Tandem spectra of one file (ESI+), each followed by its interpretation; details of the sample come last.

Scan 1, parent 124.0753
79.0541 2 C6H7+ (loss of CH3NO)
81.0573 1
81.0698 1 C6H9+ (loss of HNCO)
82.0650 4 C5H8N+ (loss of C2H2O)
96.0441 26 C5H6NO+ (loss of C2H4)
96.0805 10 C6H10N+ (loss of CO)
106.0648 1 C7H8N+ (loss of H2O)
124.0753 100 C7H10NO+ (precursor)
-> The ion is C7H10NO+. Confidence 0.99. It comes off at 55 s.

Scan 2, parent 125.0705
79.0540 1
80.0494 6 C5H6N+ (loss of CH3NO)
81.0448 1 C4H5N2+ (loss of C2H4O)
81.0699 1
82.0524 6
82.0650 9 C5H8N+ (loss of HNCO)
83.0602 4 C4H7N2+ (loss of C2H2O)
84.0441 1 C4H6NO+ (loss of C2H3N)
84.0807 1
94.0285 11 C5H4NO+ (loss of CH5N)
96.0441 1 C5H6NO+ (loss of CH3N)
96.0678 2
97.0396 2 C4H5N2O+ (loss of C2H4)
97.0475 3
97.0651 2
97.0757 10 C5H9N2+ (loss of CO)
98.0598 2 C5H8NO+ (loss of HCN)
107.0601 4 C6H7N2+ (loss of H2O)
108.0440 4 C6H6NO+ (loss of NH3)
108.0804 1
110.0471 9 C5H6N2O+•
125.0706 100 C6H9N2O+ (precursor)
-> The ion is C6H9N2O+. Confidence 1.00. It comes off at 56 s.

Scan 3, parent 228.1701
84.0806 6 C5H10N+
86.0962 45 C5H12N+
96.0441 6 C5H6NO+
110.0597 6 C6H8NO+
114.0910 20 C6H12NO+
115.0864 100 C5H11N2O+
115.0945 18
127.0861 37 C6H11N2O+
129.1018 7 C6H13N2O+ (loss of C5H9NO)
155.0809 18 C7H11N2O2+ (loss of C4H11N)
166.1222 12 C10H16NO+ (loss of CH6N2O)
169.0965 5 C8H13N2O2+ (loss of C3H9N)
171.1486 25 C9H19N2O+ (loss of C2H3NO)
183.1486 40 C10H19N2O+ (loss of CH3NO)
184.1326 6 C10H18NO2+ (loss of CH4N2)
196.1075 8
210.1243 5
211.1094 7
211.1432 18 C11H19N2O2+ (loss of NH3)
228.1739 18
-> Likely formula C11H21N3O2 ([M+H]+, ion C11H22N3O2+). Confidence 0.74. It comes off at 57 s.

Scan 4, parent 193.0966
80.0494 2 C5H6N+
84.0807 2 C5H10N+
96.0441 5 C5H6NO+ (loss of C5H7NO)
98.0598 4 C5H8NO+ (loss of C5H5NO)
114.0547 5 C5H8NO2+ (loss of C5H5N)
124.0390 3 C6H6NO2+ (loss of C4H7N)
137.1069 11 C8H13N2+ (loss of C2O2)
147.0911 3 C9H11N2+ (loss of CH2O2)
148.0754 4 C9H10NO+ (loss of CH3NO)
151.0861 4 C8H11N2O+ (loss of C2H2O)
165.1018 50 C9H13N2O+ (loss of CO)
175.0851 5 C10H11N2O+ (loss of H2O)
175.1220 3
176.0697 2 C10H10NO2+ (loss of NH3)
176.1063 10
193.0965 100 C10H13N2O2+ (precursor)
-> The ion is C10H13N2O2+. Confidence 0.98. It comes off at 59 s.

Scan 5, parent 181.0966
82.0650 6 C5H8N+ (loss of C4H5NO2)
84.0443 10 C4H6NO+ (loss of C5H7NO)
84.0806 4 C5H10N+ (loss of C4H3NO2)
94.0284 3 C5H4NO+ (loss of C4H9NO)
94.0648 3 C6H8N+ (loss of C3H5NO2)
96.0441 7 C5H6NO+ (loss of C4H7NO)
108.0805 3 C7H10N+ (loss of C2H3NO2)
110.0598 3 C6H8NO+ (loss of C3H5NO)
111.0549 4 C5H7N2O+ (loss of C4H6O)
111.0914 4 C6H11N2+ (loss of C3H2O2)
112.0389 6 C5H6NO2+ (loss of C4H7N)
112.0945 3
121.0644 16 C8H9O+ (loss of CH4N2O)
122.0596 12 C7H8NO+ (loss of C2H5NO)
123.0913 3 C7H11N2+ (loss of C2H2O2)
124.0389 12 C6H6NO2+ (loss of C3H7N)
125.0706 5 C6H9N2O+ (loss of C3H4O)
125.1069 4 C7H13N2+ (loss of C2O2)
135.0548 28 C7H7N2O+ (loss of C2H6O)
135.0908 4 C8H11N2+ (loss of CH2O2)
136.0753 13 C8H10NO+ (loss of CH3NO)
136.1115 2
138.0909 2 C8H12NO+ (loss of HNCO)
139.0861 6 C7H11N2O+ (loss of C2H2O)
140.0703 2 C7H10NO2+ (loss of C2H3N)
149.0706 2 C8H9N2O+ (loss of CH4O)
149.1070 4
153.1018 51 C8H13N2O+ (loss of CO)
153.1376 6
163.0490 3
163.0861 12 C9H11N2O+ (loss of H2O)
163.1225 7
164.0701 13 C9H10NO2+ (loss of NH3)
164.1064 14
181.0965 100 C9H13N2O2+ (precursor)
-> The ion is C9H13N2O2+. Confidence 0.99. It comes off at 60 s.

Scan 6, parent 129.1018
84.0443 9 C4H6NO+ (loss of C2H7N)
84.0806 8 C5H10N+ (loss of CH3NO)
86.0962 59 C5H12N+ (loss of HNCO)
112.0753 66 C6H10NO+ (loss of NH3)
129.1018 100 C6H13N2O+ (precursor)
-> The ion is C6H13N2O+. Confidence 1.00. It comes off at 65 s.

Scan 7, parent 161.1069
91.0210 2
105.0696 37 C8H9+ (loss of C2H4N2)
107.0726 6
120.0804 9 C8H10N+ (loss of C2H3N)
133.0755 1 C8H9N2+ (loss of C2H4)
144.0804 11 C10H10N+ (loss of NH3)
146.0834 2
161.1069 100 C10H13N2+ (precursor)
-> Likely formula C10H12N2 ([M+H]+, ion C10H13N2+). Class: Benzene and substituted derivatives. Confidence 0.98. It comes off at 66 s.
Chance of each structure: glycinexylidide, Cc1cccc(C)c1NC(=O)CN as [M+H-H2O]+: 0.07; 4a,8a-dimethylquinoxaline, CC12C=CC=CC1(C)N=CC=N2 as [M+H]+: 0.04; other: 0.89

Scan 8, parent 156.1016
82.0287 4 C4H4NO+ (loss of C4H10O)
82.0650 3 C5H8N+ (loss of C3H6O2)
84.0443 3 C4H6NO+ (loss of C4H8O)
84.0806 3 C5H10N+ (loss of C3H4O2)
86.0599 6 C4H8NO+ (loss of C4H6O)
86.0963 15 C5H12N+ (loss of C3H2O2)
93.0697 3 C7H9+ (loss of CH5NO2)
95.0852 4 C7H11+ (loss of CH3NO2)
96.0441 5 C5H6NO+ (loss of C3H8O)
96.0805 6 C6H10N+ (loss of C2H4O2)
97.0645 3 C6H9O+ (loss of C2H5NO)
98.0598 6 C5H8NO+ (loss of C3H6O)
98.0961 4 C6H12N+ (loss of C2H2O2)
110.0597 5 C6H8NO+ (loss of C2H6O)
110.0961 10 C7H12N+ (loss of CH2O2)
111.0800 3 C7H11O+ (loss of CH3NO)
112.0753 4 C6H10NO+ (loss of C2H4O)
114.0546 5 C5H8NO2+ (loss of C3H6)
114.0910 10 C6H12NO+ (loss of C2H2O)
114.1103 5
124.0752 4 C7H10NO+ (loss of CH4O)
128.1066 4 C7H14NO+ (loss of CO)
138.0005 4
138.0909 51 C8H12NO+ (loss of H2O)
139.0749 4 C8H11O2+ (loss of NH3)
156.1015 100 C8H14NO2+ (precursor)
-> Likely formula C8H13NO2 ([M+H]+, ion C8H14NO2+). Confidence 0.87. It comes off at 66 s.

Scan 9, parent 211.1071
82.0651 1 C5H8N+
84.0806 4 C5H10N+
86.0599 2 C4H8NO+
86.0964 1 C5H12N+
96.0441 2 C5H6NO+
96.0806 2 C6H10N+
98.0598 1 C5H8NO+
100.0390 2 C4H6NO2+
109.0758 1 C6H9N2+
110.0962 2 C7H12N+
112.0754 1 C6H10NO+ (loss of C4H5NO2)
113.0705 1 C5H9N2O+ (loss of C5H6O2)
114.0545 1 C5H8NO2+ (loss of C5H7NO)
124.0754 1 C7H10NO+ (loss of C3H5NO2)
136.0752 1 C8H10NO+ (loss of C2H5NO2)
137.1069 1 C8H13N2+ (loss of C2H2O3)
139.0862 11 C7H11N2O+ (loss of C3H4O2)
141.1017 2 C7H13N2O+ (loss of C3H2O2)
151.0859 1 C8H11N2O+ (loss of C2H4O2)
152.0706 1 C8H10NO2+ (loss of C2H5NO)
152.1068 1 C9H14NO+ (loss of CHNO2)
153.1020 1 C8H13N2O+ (loss of C2H2O2)
155.1172 1 C8H15N2O+ (loss of C2O2)
165.1019 15 C9H13N2O+ (loss of CH2O2)
165.1379 1
166.0857 2 C9H12NO2+ (loss of CH3NO)
166.1051 2
179.0815 1 C9H11N2O2+ (loss of CH4O)
179.1170 2
181.1330 3
183.1124 4 C9H15N2O2+ (loss of CO)
193.0966 6 C10H13N2O2+ (loss of H2O)
193.1334 4
194.0804 1 C10H12NO3+ (loss of NH3)
194.0997 2
211.1073 100 C10H15N2O3+ (precursor)
-> The ion is C10H15N2O3+. Confidence 0.99. It comes off at 67 s.
Chance of each structure for C10H14N2O3 [M+H]+: Cyclic-Pro-hyp, O=C1C2CC(O)CN2C(=O)C2CCCN12: 0.11; other: 0.89

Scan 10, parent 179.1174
105.0696 100 C8H9+ (loss of C2H6N2O)
122.0960 94 C8H12N+ (loss of C2H3NO)
147.0547 7
151.0862 8 C8H11N2O+ (loss of C2H4)
161.0695 5
161.1068 5 C10H13N2+ (loss of H2O)
179.1170 75 C10H15N2O+ (precursor)
-> The ion is C10H15N2O+. Class: Carboxylic acids and derivatives. Confidence 1.00. It comes off at 68 s.

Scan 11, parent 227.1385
81.0334 2
86.0599 41 C4H8NO+
86.0963 13 C5H12N+
100.1118 2
113.0707 2
114.0548 2 C5H8NO2+
114.0911 8 C6H12NO+
124.0754 2
136.1117 5 C9H14N+ (loss of C2H5NO3)
153.1382 2 C9H17N2+ (loss of C2H2O3)
181.1331 3 C10H17N2O+ (loss of CH2O2)
182.1169 5 C10H16NO2+ (loss of CH3NO)
199.1436 8 C10H19N2O2+ (loss of CO)
209.1281 3
210.1116 3 C11H16NO3+ (loss of NH3)
227.1386 100 C11H19N2O3+ (precursor)
-> Tentative: cyclo(L-Leu-L-4-Hyp) (C11H18N2O3, [M+H]+), C1C(O)CN2C(=O)C(CC(C)C)NC(=O)C12, or a close isomer. Class: Organic acids and derivatives / Carboxylic acids and derivatives. It comes off at 68 s.

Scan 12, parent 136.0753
80.0494 2 C5H6N+ (loss of C3H4O)
81.0698 1 C6H9+ (loss of C2HNO)
91.0539 24 C7H7+ (loss of CH3NO)
94.0396 1
94.0648 4 C6H8N+ (loss of C2H2O)
95.0601 2
108.0805 4 C7H10N+ (loss of CO)
118.0647 3 C8H8N+ (loss of H2O)
119.0851 4
136.0753 100 C8H10NO+ (precursor)
-> The ion is C8H10NO+. Confidence 1.00. It comes off at 70 s.

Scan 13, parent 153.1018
80.0494 3 C5H6N+ (loss of C3H7NO)
81.0697 1 C6H9+ (loss of C2H4N2O)
82.0649 1 C5H8N+ (loss of C3H5NO)
83.0602 1 C4H7N2+ (loss of C4H6O)
84.0441 1 C4H6NO+ (loss of C4H7N)
84.0806 11 C5H10N+ (loss of C3H3NO)
86.0962 3 C5H12N+ (loss of C3HNO)
93.0444 1 C5H5N2+ (loss of C3H8O)
94.0648 3 C6H8N+ (loss of C2H5NO)
95.0488 2 C6H7O+ (loss of C2H6N2)
96.0803 1 C6H10N+ (loss of C2H3NO)
97.0757 1 C5H9N2+ (loss of C3H4O)
108.0803 4 C7H10N+ (loss of CH3NO)
110.0598 1 C6H8NO+ (loss of C2H5N)
110.0960 1 C7H12N+ (loss of HNCO)
111.0549 3 C5H7N2O+ (loss of C3H6)
111.0912 2 C6H11N2+ (loss of C2H2O)
112.0753 2 C6H10NO+ (loss of C2H3N)
122.0596 1 C7H8NO+ (loss of CH5N)
125.0704 1 C6H9N2O+ (loss of C2H4)
125.1068 2 C7H13N2+ (loss of CO)
126.0910 1 C7H12NO+ (loss of HCN)
135.0909 1 C8H11N2+ (loss of H2O)
136.0752 3 C8H10NO+ (loss of NH3)
136.1116 8
138.0782 5 C7H10N2O+•
153.1017 100 C8H13N2O+ (precursor)
-> Likely formula C8H12N2O ([M+H]+, ion C8H13N2O+). Confidence 0.94. It comes off at 72 s.

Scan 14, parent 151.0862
80.0494 2 C5H6N+ (loss of C3H5NO)
82.0650 40 C5H8N+ (loss of C3H3NO)
94.0648 2 C6H8N+ (loss of C2H3NO)
95.0600 2 C5H7N2+ (loss of C3H4O)
106.0648 3 C7H8N+ (loss of CH3NO)
108.0804 4 C7H10N+ (loss of HNCO)
109.0757 6 C6H9N2+ (loss of C2H2O)
110.0597 11 C6H8NO+ (loss of C2H3N)
123.0912 5 C7H11N2+ (loss of CO)
133.0755 2 C8H9N2+ (loss of H2O)
134.0596 4 C8H8NO+ (loss of NH3)
134.0959 8
151.0862 100 C8H11N2O+ (precursor)
-> The ion is C8H11N2O+. Confidence 1.00. It comes off at 72 s.

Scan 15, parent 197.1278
82.0651 3 C5H8N+
84.0443 78 C4H6NO+
84.0806 9 C5H10N+
86.0963 75 C5H12N+
96.0441 5 C5H6NO+
98.0598 6 C5H8NO+ (loss of C5H9NO)
98.0962 3 C6H12N+ (loss of C4H5NO2)
99.0914 5 C5H11N2+ (loss of C5H6O2)
100.0390 5 C4H6NO2+ (loss of C6H11N)
110.0596 5 C6H8NO+ (loss of C4H9NO)
113.0706 6 C5H9N2O+ (loss of C5H8O)
124.0753 6 C7H10NO+ (loss of C3H7NO)
127.0861 19 C6H11N2O+ (loss of C4H6O)
129.0654 12 C5H9N2O2+ (loss of C5H8)
137.0704 8 C7H9N2O+ (loss of C3H8O)
137.1068 10 C8H13N2+ (loss of C2H4O2)
138.0909 17 C8H12NO+ (loss of C2H5NO)
141.0653 6 C6H9N2O2+ (loss of C4H8)
141.1018 5 C7H13N2O+ (loss of C3H4O)
151.0860 12 C8H11N2O+ (loss of C2H6O)
151.1225 5 C9H15N2+ (loss of CH2O2)
152.0703 9 C8H10NO2+ (loss of C2H7N)
152.1065 14 C9H14NO+ (loss of CH3NO)
155.0810 9 C7H11N2O2+ (loss of C3H6)
155.1173 5 C8H15N2O+ (loss of C2H2O)
165.1015 5 C9H13N2O+ (loss of CH4O)
166.0856 4 C9H12NO2+ (loss of CH5N)
169.0965 3 C8H13N2O2+ (loss of C2H4)
169.1331 7 C9H17N2O+ (loss of CO)
179.0816 15
179.1173 38 C10H15N2O+ (loss of H2O)
180.1010 10 C10H14NO2+ (loss of NH3)
180.1374 5
197.1275 100 C10H17N2O2+ (precursor)
-> The ion is C10H17N2O2+. Confidence 0.98. It comes off at 73 s.

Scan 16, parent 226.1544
84.0443 5 C4H6NO+
86.0963 11 C5H12N+
87.0995 5
127.0500 4 C5H7N2O2+ (loss of C6H13N)
127.0862 100 C6H11N2O+ (loss of C5H9NO)
155.0811 40 C7H11N2O2+ (loss of C4H9N)
169.1331 45 C9H17N2O+ (loss of C2H3NO)
198.1316 5
208.1439 8 C11H18N3O+ (loss of H2O)
209.1277 14 C11H17N2O2+ (loss of NH3)
226.1550 16 C11H20N3O2+ (precursor)
-> Likely formula C11H19N3O2 ([M+H]+, ion C11H20N3O2+). Class: Carboxylic acids and derivatives. Confidence 0.87. It comes off at 74 s.
Chance of each structure for C11H19N3O2 [M+H]+: NCC(=O)N1CCCC1C(=O)N1CCCC1 (in silico): 0.10; other: 0.90

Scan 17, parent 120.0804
79.0543 1 C6H7+ (loss of C2H3N)
80.0495 3 C5H6N+ (loss of C3H4)
91.0541 3 C7H7+ (loss of CH3N)
92.0493 2 C6H6N+ (loss of C2H4)
93.0697 5 C7H9+ (loss of HCN)
103.0540 18 C8H7+ (loss of NH3)
110.0596 1
118.0648 5
120.0805 100 C8H10N+ (precursor)
-> The ion is C8H10N+. Possibly formed in the source. Confidence 1.00. It comes off at 78 s.

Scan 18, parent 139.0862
80.0494 1 C5H6N+ (loss of C2H5NO)
83.0603 2 C4H7N2+ (loss of C3H4O)
84.0808 1 C5H10N+ (loss of C2HNO)
93.0695 1
94.0285 5 C5H4NO+ (loss of C2H7N)
94.0649 16 C6H8N+ (loss of CH3NO)
96.0441 1 C5H6NO+ (loss of C2H5N)
96.0679 1
96.0805 2 C6H10N+ (loss of HNCO)
97.0394 2 C4H5N2O+ (loss of C3H6)
97.0758 1 C5H9N2+ (loss of C2H2O)
110.0472 4 C5H6N2O+•
111.0551 3 C5H7N2O+ (loss of C2H4)
111.0914 3 C6H11N2+ (loss of CO)
112.0754 2 C6H10NO+ (loss of HCN)
121.0757 2 C7H9N2+ (loss of H2O)
122.0597 1 C7H8NO+ (loss of NH3)
124.0628 7 C6H8N2O+•
125.0425 1
139.0862 100 C7H11N2O+ (precursor)
-> The ion is C7H11N2O+. Confidence 1.00. It comes off at 82 s.

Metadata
Organism: Homo sapiens
Acquired on: Q Exactive
Preparation in this study: Tooth powder extracted with methanol-water (1:1); internal standards sulfamethizole and sulfachloropyridazine; reverse phase C18 LC, ESI positive, Q Exactive.
Material: tooth powder
Extract: methanol-water (1:1)
Method: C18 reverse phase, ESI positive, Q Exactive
Clinical group: no disease reported
Study: phase2 1000 teeth
Tags: Teeth, Stains
Accession: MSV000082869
